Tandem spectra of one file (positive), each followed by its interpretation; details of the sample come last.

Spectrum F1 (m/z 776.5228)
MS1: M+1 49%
strong (>30%): 184.074 [C5H15NO4P+]
medium (5-30%): 86.097 [C5H12N+]
weak (<5%): 125.000
Assignment: Likely formula C44H74NO8P ([M+H]+, ion C44H75NO8P+). Likely class: Glycerophospholipids. tR 439 s.

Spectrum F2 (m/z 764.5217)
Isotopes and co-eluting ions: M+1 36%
strong (>30%): 184.074 [C5H15NO4P+]
medium (5-30%): 86.097 [C5H12N+]
weak (<5%): 215.140
Assignment: The ion is C43H75NO8P+. Likely class: Glycerophospholipids. tR 447 s.

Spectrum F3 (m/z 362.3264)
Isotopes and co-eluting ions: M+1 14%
strong (>30%): 362.327 [C20H44NO4+ (precursor)]
medium (5-30%): 120.102 [C5H14NO2+]
weak (<5%): 57.071 [C4H9+] 58.066 [C3H8N+] 60.927 71.086 [C5H11+] 75.045 [C3H7O2+] 85.102 [C6H13+] 88.076 [C4H10NO+] 102.092 [C5H12NO+] 132.102 [C6H14NO2+] 251.047 307.110 318.300
Assignment: Likely formula C20H44NO4 ([M]+, ion C20H44NO4+). Likely class: Organonitrogen compounds. tR 455 s.
Chance of each structure for C20H44NO4 [M]+: CCCCCCCCCCCCOCC(O)C[N+](C)(CCO)CCO: 30% | other: 70%

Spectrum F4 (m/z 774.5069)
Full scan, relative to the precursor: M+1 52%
strong (>30%): 184.074 [C5H15NO4P+]
medium (5-30%): 86.097 [C5H12N+]
Assignment: phosphatidylcholine; PC 36:8; C44H72NO8P; [M+H]+. Sum composition; the individual chains are not resolved. tR 427 s.

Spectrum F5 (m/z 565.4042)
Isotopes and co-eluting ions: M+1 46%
strong (>30%): 133.065 [C9H9O+] 203.143 [C14H19O+ from *C=C(C)C=CC1=C(C)C(=O)CCC1(C)C] 215.145 [C15H19O+] 565.405 [C40H53O2+ (precursor)]
medium (5-30%): 60.928 69.071 [C5H9+] 95.086 [C7H11+] 105.070 [C8H9+] 107.086 [C8H11+] 113.097 [C7H13O+] 119.086 [C9H11+] 121.102 [C9H13+] 133.102 [C10H13+] 137.096 [C9H13O+ from *C1=C(C)C(=O)CCC1(C)C] 139.112 [C9H15O+ from *C1=C(C)C(=O)CCC1(C)C] 145.102 [C11H13+] 147.081 [C10H11O+] 147.117 [C11H15+] 157.102 [C12H13+] 159.117 [C12H15+] 171.118 [C13H15+] 183.118 [C14H15+] 185.133 [C14H17+] 191.144 [C13H19O+] 209.134 [C16H17+] 211.148 215.187 217.158
Assignment: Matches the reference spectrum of Canthaxanthin (Euglenanone). Formula C40H52O2, ion [M+H]+, structure C(C=CC(C)=CC=CC=C(C)C=CC=C(C)C=CC1=C(C)C(=O)CCC1(C)C)=C(C)C=CC1=C(C)C(=O)CCC1(C)C. Class: Lipids and lipid-like molecules / Prenol lipids. tR 436 s.

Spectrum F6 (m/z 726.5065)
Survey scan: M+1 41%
strong (>30%): 184.074 [C5H15NO4P+]
medium (5-30%): 86.097 [C5H12N+]
Assignment: Likely formula C40H72NO8P ([M+H]+, ion C40H73NO8P+). Likely class: Glycerophospholipids. tR 455 s.

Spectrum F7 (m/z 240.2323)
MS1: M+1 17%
strong (>30%): 240.232 [C15H30NO+ (precursor)]
weak (<5%): 57.071 [C4H9+ (C11H21NO lost)] 58.066 [C3H8N+ (C12H22O lost)] 71.086 [C5H11+ (C10H19NO lost)] 83.086 [C6H11+ (C9H19NO lost)] 85.102 [C6H13+ (C9H17NO lost)] 95.086 [C7H11+ (C8H19NO lost)] 109.102 [C8H13+ (C7H17NO lost)] 183.175 [C12H23O+ (C3H7N lost)]
Assignment: The ion is C15H30NO+. tR 431 s.

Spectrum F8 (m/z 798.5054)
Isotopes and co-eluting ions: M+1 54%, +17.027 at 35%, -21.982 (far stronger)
strong (>30%): 184.074
medium (5-30%): 86.097 [C5H12N+] 146.982 [C2H5NaO4P+] 615.437
weak (<5%): 331.264 387.291 [C25H39O3+] 657.543 739.427
Assignment: The ion is C44H74NNaO8P+. Likely class: Glycerophospholipids. tR 454 s.

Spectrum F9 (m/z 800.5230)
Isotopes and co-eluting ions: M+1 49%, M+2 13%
strong (>30%): 184.074 [C5H15NO4P+]
medium (5-30%): 86.097 [C5H12N+]
Assignment: Likely formula C46H74NO8P ([M+H]+, ion C46H75NO8P+). Likely class: Glycerophospholipids. tR 427 s.

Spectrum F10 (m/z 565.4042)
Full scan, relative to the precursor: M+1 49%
strong (>30%): 133.065 [C9H9O+] 203.143 [C14H19O+ from *C=C(C)C=CC1=C(C)C(=O)CCC1(C)C] 215.143 [C15H19O+] 215.182 565.406 [C40H53O2+ (precursor)]
medium (5-30%): 69.071 [C5H9+] 81.071 [C6H9+] 95.086 [C7H11+] 109.102 [C8H13+] 113.097 [C7H13O+] 119.086 [C9H11+] 121.102 [C9H13+] 133.102 [C10H13+] 137.096 [C9H13O+ from *C1=C(C)C(=O)CCC1(C)C] 139.112 [C9H15O+ from *C1=C(C)C(=O)CCC1(C)C] 145.102 [C11H13+] 147.117 [C11H15+] 157.101 [C12H13+] 159.117 [C12H15+] 171.117 [C13H15+] 183.117 [C14H15+] 185.133 [C14H17+] 187.148 [C14H19+] 191.143 [C13H19O+] 197.132 [C15H17+] 209.133 [C16H17+] 211.148 [C16H19+] 217.158
Assignment: Canthaxanthin (Euglenanone), C40H52O2, [M+H]+, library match (level 2). SMILES CC(C=CC=C(C)C=CC1=C(C)C(=O)CCC1(C)C)=CC=CC=C(C)C=CC=C(C)C=CC1=C(C)C(=O)CCC1(C)C Stereochemistry is not determined. Class: Lipids and lipid-like molecules > Prenol lipids. tR 424 s.

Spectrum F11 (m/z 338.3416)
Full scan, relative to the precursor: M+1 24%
strong (>30%): 69.071 [C5H9+] 83.086 [C6H11+] 97.102 [C7H13+] 321.316 [C22H41O+ (NH3 lost)] 338.342 [C22H44NO+ (precursor)]
medium (5-30%): 55.055 [C4H7+] 57.071 [C4H9+] 71.086 [C5H11+] 81.071 [C6H9+] 85.102 [C6H13+] 95.086 [C7H11+] 97.065 [C6H9O+] 100.076 [C5H10NO+] 107.086 [C8H11+] 109.102 [C8H13+] 111.081 [C7H11O+] 111.117 [C8H15+] 114.092 [C6H12NO+] 121.102 [C9H13+] 123.117 [C9H15+] 125.096 [C8H13O+] 125.133 [C9H17+] 128.107 [C7H14NO+] 135.117 [C10H15+] 139.112 [C9H15O+ (C13H29N lost)] 149.133 [C11H17+ (C11H27NO lost)] 163.149 [C12H19+ (C10H25NO lost)] 303.305 [C22H39+ (H2O + NH3 lost)]
Assignment: [M+H]+ of FA 22:1 amide, C22H43NO; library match, given at the level the spectrum supports. Double-bond position and branching are not determined. Belongs to fatty acid amide. tR 438 s.

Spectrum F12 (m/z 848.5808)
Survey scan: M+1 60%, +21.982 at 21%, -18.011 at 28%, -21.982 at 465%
strong (>30%): 184.074 [C5H15NO4P+]
medium (5-30%): 86.097 [C5H12N+]
weak (<5%): 125.000 215.073
Assignment: Likely formula C48H82NO9P ([M+H]+, ion C48H83NO9P+). Likely class: Glycerophospholipids. tR 432 s.

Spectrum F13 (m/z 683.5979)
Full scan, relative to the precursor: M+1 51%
strong (>30%): 109.102 [C8H13+] 145.101 [C11H13+] 159.117 [C12H15+] 331.264 [C22H35O2+] 384.327 665.588 [C45H77O3+ (H2O lost)]
medium (5-30%): 57.071 [C4H9+] 67.055 [C5H7+] 81.071 [C6H9+] 83.086 [C6H11+] 93.071 [C7H9+] 95.086 [C7H11+] 105.071 [C8H9+] 107.086 [C8H11+] 131.086 [C10H11+] 133.101 [C10H13+] 135.117 [C10H15+] 147.117 [C11H15+] 161.133 [C12H17+] 171.118 [C13H15+] 173.133 [C13H17+] 184.074 [C9H12O4+•] 199.149 [C15H19+] 213.163 227.179 253.196 [C19H25+] 381.314 401.354
Assignment: Level 4: C45H78O4 | [M+H]+. tR 434 s.

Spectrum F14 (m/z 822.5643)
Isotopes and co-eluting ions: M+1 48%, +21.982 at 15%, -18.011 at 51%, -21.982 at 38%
strong (>30%): 184.074 [C5H15NO4P+]
medium (5-30%): 86.097 [C5H12N+]
Assignment: Likely formula C46H80NO9P ([M+H]+, ion C46H81NO9P+). Likely class: Glycerophospholipids. tR 421 s.

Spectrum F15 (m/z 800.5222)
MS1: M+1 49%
strong (>30%): 184.074 [C5H15NO4P+]
medium (5-30%): 86.097 [C5H12N+]
Assignment: phosphatidylcholine; PC 38:9; C46H74NO8P; [M+H]+. Sum composition; the individual chains are not resolved. tR 451 s.

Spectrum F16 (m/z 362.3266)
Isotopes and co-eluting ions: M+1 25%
strong (>30%): 362.327 [C20H44NO4+ (precursor)]
medium (5-30%): 120.102 [C5H14NO2+]
weak (<5%): 57.071 [C4H9+] 58.066 [C3H8N+] 71.086 [C5H11+] 75.045 [C3H7O2+] 85.102 [C6H13+] 88.076 [C4H10NO+] 102.092 [C5H12NO+] 132.102 [C6H14NO2+] 251.047 307.107 318.300
Assignment: The ion is C20H44NO4+. Likely class: Organonitrogen compounds. tR 431 s.

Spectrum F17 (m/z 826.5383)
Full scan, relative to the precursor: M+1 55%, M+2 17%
strong (>30%): 184.074 [C5H15NO4P+]
medium (5-30%): 86.097 [C5H12N+]
Assignment: [M+H]+ of PC 40:10, C48H76NO8P. tR 451 s.

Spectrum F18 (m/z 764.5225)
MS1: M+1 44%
strong (>30%): 184.074 [C5H15NO4P+]
medium (5-30%): 86.097 [C5H12N+]
Assignment: Best ion formula, uncertain: C43H75NO8P+. tR 459 s.

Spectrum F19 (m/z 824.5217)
strong (>30%): 184.074
medium (5-30%): 86.097 [C5H12N+] 146.982 [C2H5NaO4P+] 641.454
Assignment: The ion is C46H76NNaO8P+. Likely class: Glycerophospholipids. tR 459 s.

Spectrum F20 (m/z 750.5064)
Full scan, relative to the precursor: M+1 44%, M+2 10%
strong (>30%): 184.074 [C5H15NO4P+]
medium (5-30%): 86.097 [C5H12N+]
weak (<5%): 125.000
Assignment: Level 3: PC 34:6 | C42H72NO8P | [M+H]+. Only the total of carbons and double bonds is known. tR 446 s.

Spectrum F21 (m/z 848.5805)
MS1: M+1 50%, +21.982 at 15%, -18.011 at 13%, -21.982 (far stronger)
strong (>30%): 184.074 [C5H15NO4P+]
medium (5-30%): 86.097 [C5H12N+]
weak (<5%): 125.000
Assignment: Likely formula C48H82NO9P ([M+H]+, ion C48H83NO9P+). Likely class: Glycerophospholipids. tR 420 s.

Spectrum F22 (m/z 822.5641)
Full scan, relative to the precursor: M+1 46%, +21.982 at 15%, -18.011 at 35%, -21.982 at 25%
strong (>30%): 184.074 [C5H15NO4P+]
medium (5-30%): 86.097 [C5H12N+]
Assignment: Likely formula C46H80NO9P ([M+H]+, ion C46H81NO9P+). Likely class: Glycerophospholipids. tR 451 s.

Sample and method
Organism or sample type: Danio rerio
MS platform: Thermo Q Exactive HF-X Orbitrap
Study design: Lipidomics of skeletal muscle from zebrafish lacking Tango2, a gene mutated in human episodic rhabdomyolysis, compared with wild-type siblings. The study asks how Tango2 deficiency alters glycerolipid composition at the basal state.
Genotype: wild type
Material: muscle
Time: 4 weeks
Method: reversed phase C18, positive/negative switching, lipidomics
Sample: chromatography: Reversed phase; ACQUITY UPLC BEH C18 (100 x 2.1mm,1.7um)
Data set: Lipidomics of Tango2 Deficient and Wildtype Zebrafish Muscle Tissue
